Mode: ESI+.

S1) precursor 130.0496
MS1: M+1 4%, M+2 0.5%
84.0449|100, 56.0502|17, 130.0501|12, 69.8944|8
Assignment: The ion is C5H8NO3+. tR 11.2 min.
Ranked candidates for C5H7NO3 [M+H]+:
  0.08 Pyroglutamic acid, O=C1CCC(C(=O)O)N1
  0.05 4-Oxoproline, O=C1CNC(C(=O)O)C1
  0.87 other
Fragment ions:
  130.0501 = C5H8NO3+ (precursor)
  84.0449 = C4H6NO+ (loss of CH2O2)
  56.0502 = C3H6N+ (loss of C2H2O3)

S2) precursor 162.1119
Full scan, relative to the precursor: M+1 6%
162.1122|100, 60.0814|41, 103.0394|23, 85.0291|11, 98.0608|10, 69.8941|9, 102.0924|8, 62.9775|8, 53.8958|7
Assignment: The ion is C7H16NO3+. tR 11.7 min.
Fragment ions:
  162.1122 = C7H16NO3+ (precursor)
  103.0394 = C4H7O3+ (loss of C3H9N)
  102.0924 = C5H12NO+ (loss of C2H4O2)
  98.0608 = C5H8NO+ (loss of C2H8O2)
  85.0291 = C4H5O2+ (loss of C3H11NO)
  60.0814 = C3H10N+

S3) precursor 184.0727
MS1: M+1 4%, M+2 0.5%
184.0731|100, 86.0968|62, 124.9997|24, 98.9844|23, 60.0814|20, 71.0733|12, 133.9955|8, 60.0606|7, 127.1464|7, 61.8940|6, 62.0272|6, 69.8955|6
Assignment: The ion is C5H15NO4P+. tR 13.5 min.
Fragment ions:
  184.0731 = C5H15NO4P+ (precursor)
  124.9997 = C2H6O4P+ (loss of C3H9N)
  98.9844 = H4O4P+ (loss of C5H11N)
  86.0968 = C5H12N+ (loss of H3PO4)
  60.0814 = C3H10N+

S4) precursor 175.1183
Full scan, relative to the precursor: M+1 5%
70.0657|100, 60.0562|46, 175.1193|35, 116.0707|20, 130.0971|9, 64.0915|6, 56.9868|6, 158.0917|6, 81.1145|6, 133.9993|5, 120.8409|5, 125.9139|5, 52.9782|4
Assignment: Neutral formula C6H14N4O2 ([M+H]+); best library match Arginine, SMILES NC(N)=NCCCC(N)C(=O)O. Compound class: Organic acids and derivatives > Carboxylic acids and derivatives. tR 22.4 min.
Fragment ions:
  175.1193 = C6H15N4O2+ (precursor)
  158.0917 = C6H12N3O2+ (loss of NH3)
  130.0971 = C5H12N3O+ (loss of CH3NO)
  116.0707 = C5H10NO2+ (loss of CH5N3)
  70.0657 = C4H8N+

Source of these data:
Instrument: Thermo Q Exactive Orbitrap
Study design: Mouse pups with oxygen-induced retinopathy were given L-serine or vehicle by intraperitoneal injection from postnatal day 12 to 16. Retinas were collected at postnatal day 17 for metabolomics to test how serine supplementation changes retinal metabolism.
Run type: blank
Dataset: Exogenous L-serine supply protects against retinopathy of prematurity in a murine model
